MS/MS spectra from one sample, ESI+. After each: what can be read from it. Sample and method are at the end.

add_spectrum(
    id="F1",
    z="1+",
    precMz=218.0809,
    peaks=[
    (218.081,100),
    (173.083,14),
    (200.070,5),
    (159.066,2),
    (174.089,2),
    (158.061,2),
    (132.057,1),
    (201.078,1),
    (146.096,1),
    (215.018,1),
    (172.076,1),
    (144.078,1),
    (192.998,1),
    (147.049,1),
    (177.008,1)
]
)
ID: The ion is C12H12NO3+. Likely class: Quinolines and derivatives. Estimated probability 1.00. RT = 1.5 min

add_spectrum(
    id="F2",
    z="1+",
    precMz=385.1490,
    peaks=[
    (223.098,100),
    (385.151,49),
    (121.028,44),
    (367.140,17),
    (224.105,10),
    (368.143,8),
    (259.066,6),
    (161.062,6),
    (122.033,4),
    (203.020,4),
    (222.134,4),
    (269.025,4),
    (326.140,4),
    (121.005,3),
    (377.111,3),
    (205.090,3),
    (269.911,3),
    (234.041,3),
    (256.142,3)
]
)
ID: The ion is C18H25O9+. Estimated probability 0.99. RT = 2.5 min

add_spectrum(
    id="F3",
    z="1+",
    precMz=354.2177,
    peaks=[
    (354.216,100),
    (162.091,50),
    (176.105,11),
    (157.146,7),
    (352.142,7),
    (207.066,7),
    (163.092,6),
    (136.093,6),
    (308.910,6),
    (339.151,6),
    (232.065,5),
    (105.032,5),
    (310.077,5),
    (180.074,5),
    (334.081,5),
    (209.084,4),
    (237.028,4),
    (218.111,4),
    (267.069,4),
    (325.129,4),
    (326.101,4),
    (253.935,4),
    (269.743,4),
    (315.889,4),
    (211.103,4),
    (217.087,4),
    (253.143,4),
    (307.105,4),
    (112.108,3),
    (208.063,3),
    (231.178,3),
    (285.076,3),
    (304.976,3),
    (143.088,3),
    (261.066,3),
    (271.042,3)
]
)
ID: C21H28N3O2+; most likely C21H27N3O2 as [M+H]+. No structure assigned. Estimated probability 0.90. RT = 2.7 min.
Candidates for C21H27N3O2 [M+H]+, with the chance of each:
N-[4-(3-benzamidopropylamino)butyl]benzamide, O=C(NCCCCNCCCNC(=O)c1ccccc1)c1ccccc1: 0.38
N-[4-[3-aminopropyl(benzoyl)amino]butyl]benzamide, NCCCN(CCCCNC(=O)c1ccccc1)C(=O)c1ccccc1: 0.22
not listed: 0.40

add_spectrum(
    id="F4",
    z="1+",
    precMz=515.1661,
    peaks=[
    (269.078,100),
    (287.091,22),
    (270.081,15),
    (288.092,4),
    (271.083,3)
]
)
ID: The ion is C28H28NaO8+. Estimated probability 0.90. RT = 3.2 min

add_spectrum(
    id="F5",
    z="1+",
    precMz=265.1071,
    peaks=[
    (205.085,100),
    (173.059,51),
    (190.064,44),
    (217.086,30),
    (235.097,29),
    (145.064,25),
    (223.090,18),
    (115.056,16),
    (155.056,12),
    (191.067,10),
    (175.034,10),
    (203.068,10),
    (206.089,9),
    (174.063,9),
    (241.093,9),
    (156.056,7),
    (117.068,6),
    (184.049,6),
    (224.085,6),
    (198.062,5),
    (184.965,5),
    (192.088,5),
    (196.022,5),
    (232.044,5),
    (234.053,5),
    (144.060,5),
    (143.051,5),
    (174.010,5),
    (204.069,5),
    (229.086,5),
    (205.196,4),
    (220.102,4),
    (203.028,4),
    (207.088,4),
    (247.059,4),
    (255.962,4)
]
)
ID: The ion is C14H17O5+. Estimated probability 1.00. RT = 3.5 min.
Candidates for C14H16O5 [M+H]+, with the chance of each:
COC(=O)C=CC=Cc1cc(OC)c(O)c(OC)c1: 0.13
not listed: 0.87

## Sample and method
Organism: Citrus sinensis
Acquired on: maXis 4G
Preparation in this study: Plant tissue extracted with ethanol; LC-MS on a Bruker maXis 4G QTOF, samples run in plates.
Run details: material: Roots; strain: Hamlin
Project: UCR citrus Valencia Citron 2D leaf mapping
